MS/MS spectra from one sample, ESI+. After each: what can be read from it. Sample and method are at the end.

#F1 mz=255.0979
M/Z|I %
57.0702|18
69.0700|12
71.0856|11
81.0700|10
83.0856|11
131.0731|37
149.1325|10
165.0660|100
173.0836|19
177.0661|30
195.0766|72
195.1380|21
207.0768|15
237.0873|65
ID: Ion formula C11H15N2O5+; adduct and structure open. Confidence 1.00. Elutes at 79 s.
Annotated peaks: 57.0702: C4H9+ (C7H6N2O5 lost); 69.0700: C5H9+ (C6H6N2O5 lost); 71.0856: C5H11+ (C6H4N2O5 lost); 81.0700: C6H9+ (C5H6N2O5 lost); 83.0856: C6H11+ (C5H4N2O5 lost); 131.0731: C9H9N+•; 165.0660: C8H9N2O2+ (C3H6O3 lost); 177.0661: C9H9N2O2+ (C2H6O3 lost); 195.0766: C9H11N2O3+ (C2H4O2 lost); 207.0768: C10H11N2O3+ (CH4O2 lost); 237.0873: C11H13N2O4+ (H2O lost)

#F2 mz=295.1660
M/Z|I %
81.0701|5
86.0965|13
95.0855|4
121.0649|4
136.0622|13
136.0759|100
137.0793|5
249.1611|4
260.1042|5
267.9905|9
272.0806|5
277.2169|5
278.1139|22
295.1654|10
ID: Likely formula C15H22N2O4 ([M+H]+, ion C15H23N2O4+). Likely class: Carboxylic acids and derivatives. Confidence 0.96. Elutes at 80 s.
Annotated peaks: 81.0701: C6H9+; 86.0965: C5H12N+; 95.0855: C7H11+; 121.0649: C8H9O+ (C7H14N2O3 lost); 136.0622: C7H8N2O+•; 136.0759: C8H10NO+ (C7H13NO3 lost); 295.1654: C15H23N2O4+ precursor

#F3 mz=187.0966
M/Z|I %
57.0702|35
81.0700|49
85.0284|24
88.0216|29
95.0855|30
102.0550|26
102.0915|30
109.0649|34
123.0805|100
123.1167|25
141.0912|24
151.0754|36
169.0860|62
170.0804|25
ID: Ion formula C9H15O4+; adduct and structure open. Confidence 1.00. Elutes at 81 s.
Annotated peaks: 57.0702: C4H9+ (C5H6O4 lost); 81.0700: C6H9+ (C3H6O4 lost); 85.0284: C4H5O2+ (C5H10O2 lost); 95.0855: C7H11+ (C2H4O4 lost); 109.0649: C7H9O+ (C2H6O3 lost); 123.0805: C8H11O+ (CH2O2 + H2O lost); 141.0912: C8H13O2+ (CH2O2 lost); 151.0754: C9H11O2+ (2 H2O lost); 169.0860: C9H13O3+ (H2O lost)

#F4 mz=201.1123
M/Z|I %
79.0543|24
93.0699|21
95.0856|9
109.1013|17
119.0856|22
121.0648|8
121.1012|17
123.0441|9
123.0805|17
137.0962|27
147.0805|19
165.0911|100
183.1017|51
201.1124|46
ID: Likely formula C10H16O4 ([M+H]+, ion C10H17O4+). Confidence 0.92. Elutes at 81 s.
Annotated peaks: 79.0543: C6H7+ (C4H10O4 lost); 93.0699: C7H9+ (C3H8O4 lost); 95.0856: C7H11+ (C3H6O4 lost); 109.1013: C8H13+ (C2H4O4 lost); 119.0856: C9H11+ (CH6O4 lost); 121.0648: C8H9O+ (C2H8O3 lost); 121.1012: C9H13+ (CH4O4 lost); 123.0441: C7H7O2+ (C3H10O2 lost); 123.0805: C8H11O+ (C2H6O3 lost); 137.0962: C9H13O+ (CH2O2 + H2O lost); 147.0805: C10H11O+ (3 H2O lost); 165.0911: C10H13O2+ (2 H2O lost); 183.1017: C10H15O3+ (H2O lost); 201.1124: C10H17O4+ precursor

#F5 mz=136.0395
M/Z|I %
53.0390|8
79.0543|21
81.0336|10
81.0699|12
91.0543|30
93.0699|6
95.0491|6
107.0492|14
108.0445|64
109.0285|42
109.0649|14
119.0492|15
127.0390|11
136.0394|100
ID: Ion formula C7H6NO2+; adduct and structure open. Confidence 0.98. Elutes at 82 s.
Annotated peaks: 53.0390: C4H5+ (C3HNO2 lost); 81.0336: C5H5O+ (C2HNO lost); 108.0445: C6H6NO+ (CO lost); 109.0285: C6H5O2+ (HCN lost); 136.0394: C7H6NO2+ precursor

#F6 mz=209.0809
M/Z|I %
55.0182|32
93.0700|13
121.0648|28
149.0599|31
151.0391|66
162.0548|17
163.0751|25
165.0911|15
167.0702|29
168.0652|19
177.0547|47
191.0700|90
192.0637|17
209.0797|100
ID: Ion formula C11H13O4+; adduct and structure open. Confidence 1.00. Elutes at 84 s.
Annotated peaks: 55.0182: C3H3O+ (C8H10O3 lost); 93.0700: C7H9+ (C4H4O4 lost); 121.0648: C8H9O+ (C3H4O3 lost); 149.0599: C9H9O2+ (C2H4O2 lost); 151.0391: C8H7O3+ (C3H6O lost); 163.0751: C10H11O2+ (CH2O2 lost); 165.0911: C10H13O2+ (CO2 lost); 167.0702: C9H11O3+ (C2H2O lost); 177.0547: C10H9O3+ (CH4O lost); 191.0700: C11H11O3+ (H2O lost); 209.0797: C11H13O4+ precursor

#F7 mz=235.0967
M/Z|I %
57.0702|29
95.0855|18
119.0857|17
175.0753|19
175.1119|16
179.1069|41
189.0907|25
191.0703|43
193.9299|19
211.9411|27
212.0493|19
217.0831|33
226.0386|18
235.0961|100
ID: Ion formula C13H15O4+; adduct and structure open. Confidence 0.99. Elutes at 85 s.
Annotated peaks: 57.0702: C4H9+ (C9H6O4 lost); 95.0855: C7H11+ (C6H4O4 lost); 119.0857: C9H11+ (C4H4O4 lost); 175.0753: C11H11O2+ (C2H4O2 lost); 179.1069: C11H15O2+ (C2O2 lost); 189.0907: C12H13O2+ (CH2O2 lost); 191.0703: C11H11O3+ (C2H4O lost); 235.0961: C13H15O4+ precursor

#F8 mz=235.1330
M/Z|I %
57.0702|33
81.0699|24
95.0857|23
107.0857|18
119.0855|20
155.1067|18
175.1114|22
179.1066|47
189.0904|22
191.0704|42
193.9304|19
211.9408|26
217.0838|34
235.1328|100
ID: Ion formula C14H19O3+; adduct and structure open. Confidence 0.99. Elutes at 86 s.
Annotated peaks: 57.0702: C4H9+ (C10H10O3 lost); 81.0699: C6H9+ (C8H10O3 lost); 95.0857: C7H11+ (C7H8O3 lost); 107.0857: C8H11+ (C6H8O3 lost); 119.0855: C9H11+ (C5H8O3 lost); 155.1067: C9H15O2+ (C5H4O lost); 175.1114: C12H15O+ (C2H4O2 lost); 179.1066: C11H15O2+ (C3H4O lost); 189.0904: C12H13O2+ (C2H6O lost); 191.0704: C11H11O3+ (C3H8 lost); 235.1328: C14H19O3+ precursor

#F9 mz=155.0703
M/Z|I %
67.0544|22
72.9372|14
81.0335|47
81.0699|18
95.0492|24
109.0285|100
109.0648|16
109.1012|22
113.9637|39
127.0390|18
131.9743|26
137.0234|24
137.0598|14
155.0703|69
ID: Ion formula C8H11O3+; adduct and structure open. Confidence 0.99. Elutes at 87 s.
Annotated peaks: 67.0544: C5H7+ (C3H4O3 lost); 81.0335: C5H5O+ (C3H6O2 lost); 81.0699: C6H9+ (C2H2O3 lost); 95.0492: C6H7O+ (C2H4O2 lost); 109.0285: C6H5O2+ (C2H6O lost); 109.0648: C7H9O+ (CH2O2 lost); 127.0390: C6H7O3+ (C2H4 lost); 137.0598: C8H9O2+ (H2O lost); 155.0703: C8H11O3+ precursor

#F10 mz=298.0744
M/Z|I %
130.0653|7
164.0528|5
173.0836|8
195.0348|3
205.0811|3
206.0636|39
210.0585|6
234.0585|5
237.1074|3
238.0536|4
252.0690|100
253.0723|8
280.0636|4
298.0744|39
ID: Likely formula C13H15NO5S ([M+H]+, ion C13H16NO5S+). Confidence 0.91. Elutes at 90 s.
Annotated peaks: 130.0653: C9H8N+ (C4H8O5S lost); 164.0528: C9H10NS+ (C4H6O5 lost); 206.0636: C11H12NOS+ (C2H4O4 lost); 210.0585: C10H12NO2S+ (C3H4O3 lost); 234.0585: C12H12NO2S+ (CH2O2 + H2O lost); 252.0690: C12H14NO3S+ (CH2O2 lost); 298.0744: C13H16NO5S+ precursor

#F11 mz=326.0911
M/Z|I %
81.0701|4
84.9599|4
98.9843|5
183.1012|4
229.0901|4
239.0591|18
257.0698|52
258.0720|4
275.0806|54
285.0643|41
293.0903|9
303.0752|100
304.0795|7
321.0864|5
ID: No confident match or formula. Elutes at 91 s.

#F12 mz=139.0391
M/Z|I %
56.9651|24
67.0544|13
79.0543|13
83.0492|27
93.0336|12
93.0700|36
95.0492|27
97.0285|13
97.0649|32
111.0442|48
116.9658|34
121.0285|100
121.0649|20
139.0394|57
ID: Ion formula C7H7O3+; adduct and structure open. Confidence 0.99. Elutes at 92 s.
Annotated peaks: 67.0544: C5H7+ (C2O3 lost); 83.0492: C5H7O+ (C2O2 lost); 93.0336: C6H5O+ (CH2O2 lost); 95.0492: C6H7O+ (CO2 lost); 97.0285: C5H5O2+ (C2H2O lost); 111.0442: C6H7O2+ (CO lost); 121.0285: C7H5O2+ (H2O lost); 139.0394: C7H7O3+ precursor

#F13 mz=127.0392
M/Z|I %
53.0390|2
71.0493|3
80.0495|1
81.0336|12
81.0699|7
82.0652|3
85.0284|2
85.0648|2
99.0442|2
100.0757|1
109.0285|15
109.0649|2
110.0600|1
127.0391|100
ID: Ion formula C6H7O3+; adduct and structure open. Confidence 1.00. Elutes at 93 s.
Annotated peaks: 53.0390: C4H5+ (C2H2O3 lost); 71.0493: C4H7O+ (C2O2 lost); 81.0336: C5H5O+ (CH2O2 lost); 85.0284: C4H5O2+ (C2H2O lost); 99.0442: C5H7O2+ (CO lost); 109.0285: C6H5O2+ (H2O lost); 127.0391: C6H7O3+ precursor

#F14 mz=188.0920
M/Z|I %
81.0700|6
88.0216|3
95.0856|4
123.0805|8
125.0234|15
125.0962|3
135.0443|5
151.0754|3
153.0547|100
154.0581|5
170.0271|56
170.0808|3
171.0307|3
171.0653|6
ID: Likely formula C8H10O4 ([M+NH4]+, ion C8H14NO4+). Likely class: Furans. Confidence 0.96. Elutes at 93 s.
Annotated peaks: 81.0700: C6H9+ (C2H5NO4 lost); 95.0856: C7H11+ (CH3NO4 lost); 125.0234: C6H5O3+ (C2H9NO lost); 135.0443: C8H7O2+ (2 H2O + NH3 lost); 153.0547: C8H9O3+ (H2O + NH3 lost); 171.0653: C8H11O4+ (NH3 lost)

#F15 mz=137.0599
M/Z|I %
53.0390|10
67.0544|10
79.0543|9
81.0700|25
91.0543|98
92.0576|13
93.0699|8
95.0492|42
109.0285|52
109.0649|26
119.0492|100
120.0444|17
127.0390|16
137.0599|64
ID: Likely formula C8H8O2 ([M+H]+, ion C8H9O2+). Confidence 0.88. Elutes at 94 s.
Annotated peaks: 53.0390: C4H5+ (C4H4O2 lost); 67.0544: C5H7+ (C3H2O2 lost); 79.0543: C6H7+ (C2H2O2 lost); 81.0700: C6H9+ (C2O2 lost); 91.0543: C7H7+ (CH2O2 lost); 93.0699: C7H9+ (CO2 lost); 95.0492: C6H7O+ (C2H2O lost); 109.0285: C6H5O2+ (C2H4 lost); 109.0649: C7H9O+ (CO lost); 119.0492: C8H7O+ (H2O lost); 137.0599: C8H9O2+ precursor

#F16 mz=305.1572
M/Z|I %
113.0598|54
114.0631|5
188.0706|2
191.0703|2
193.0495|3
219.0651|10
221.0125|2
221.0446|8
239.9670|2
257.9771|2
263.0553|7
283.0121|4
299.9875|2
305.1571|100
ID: No annotation. Elutes at 95 s.

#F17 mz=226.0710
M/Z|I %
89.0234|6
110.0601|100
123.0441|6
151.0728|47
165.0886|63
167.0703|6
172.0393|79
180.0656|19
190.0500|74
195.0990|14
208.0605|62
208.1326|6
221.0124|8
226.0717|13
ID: Likely formula C10H11NO5 ([M+H]+, ion C10H12NO5+). Confidence 0.99. Elutes at 96 s.
Chance of each structure for C10H11NO5 [M+H]+: O=C(O)CC(O)C(=O)Nc1ccccc1O (in silico) (7%); O=C(CC(O)C(=O)O)Nc1ccccc1O (in silico) (3%); not listed (90%)
Annotated peaks: 89.0234: C3H5O3+ (C7H7NO2 lost); 110.0601: C6H8NO+ (C4H4O4 lost); 123.0441: C7H7O2+ (C3H5NO3 lost); 167.0703: C9H11O3+ (CHNO2 lost); 172.0393: C10H6NO2+ (3 H2O lost); 180.0656: C9H10NO3+ (CH2O2 lost); 190.0500: C10H8NO3+ (2 H2O lost); 208.0605: C10H10NO4+ (H2O lost); 226.0717: C10H12NO5+ precursor

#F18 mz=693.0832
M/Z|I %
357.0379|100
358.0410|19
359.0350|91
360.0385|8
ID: No annotation. Elutes at 98 s.

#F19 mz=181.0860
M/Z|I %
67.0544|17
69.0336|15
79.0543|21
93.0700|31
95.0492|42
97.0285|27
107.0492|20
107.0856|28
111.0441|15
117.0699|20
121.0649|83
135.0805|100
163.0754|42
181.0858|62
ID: Ion formula C10H13O3+; adduct and structure open. Confidence 1.00. Elutes at 98 s.
Annotated peaks: 67.0544: C5H7+ (C5H6O3 lost); 69.0336: C4H5O+ (C6H8O2 lost); 79.0543: C6H7+ (C4H6O3 lost); 93.0700: C7H9+ (C3H4O3 lost); 95.0492: C6H7O+ (C4H6O2 lost); 97.0285: C5H5O2+ (C5H8O lost); 107.0492: C7H7O+ (C3H6O2 lost); 107.0856: C8H11+ (C2H2O3 lost); 111.0441: C6H7O2+ (C4H6O lost); 117.0699: C9H9+ (CH2O2 + H2O lost); 121.0649: C8H9O+ (C2H4O2 lost); 135.0805: C9H11O+ (CH2O2 lost); 163.0754: C10H11O2+ (H2O lost); 181.0858: C10H13O3+ precursor

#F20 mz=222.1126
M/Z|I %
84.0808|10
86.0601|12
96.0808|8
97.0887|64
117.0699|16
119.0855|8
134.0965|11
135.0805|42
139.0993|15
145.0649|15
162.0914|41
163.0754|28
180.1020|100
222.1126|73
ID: Ion formula C12H16NO3+; adduct and structure open. Confidence 1.00. Elutes at 99 s.
Annotated peaks: 84.0808: C5H10N+ (C7H6O3 lost); 86.0601: C4H8NO+ (C8H8O2 lost); 96.0808: C6H10N+ (C6H6O3 lost); 117.0699: C9H9+ (C3H7NO3 lost); 119.0855: C9H11+ (C3H5NO3 lost); 134.0965: C9H12N+ (C3H4O3 lost); 135.0805: C9H11O+ (C3H5NO2 lost); 145.0649: C10H9O+ (C2H7NO2 lost); 162.0914: C10H12NO+ (C2H4O2 lost); 163.0754: C10H11O2+ (C2H5NO lost); 180.1020: C10H14NO2+ (C2H2O lost); 222.1126: C12H16NO3+ precursor

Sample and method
Acquired on: Q Exactive
Preparation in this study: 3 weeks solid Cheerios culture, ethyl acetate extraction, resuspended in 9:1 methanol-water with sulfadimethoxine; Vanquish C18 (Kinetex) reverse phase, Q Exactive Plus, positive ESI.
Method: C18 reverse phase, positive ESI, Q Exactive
Run type: pooled QC
Data set: Chemical and Genetic Fungal Diversity
Repository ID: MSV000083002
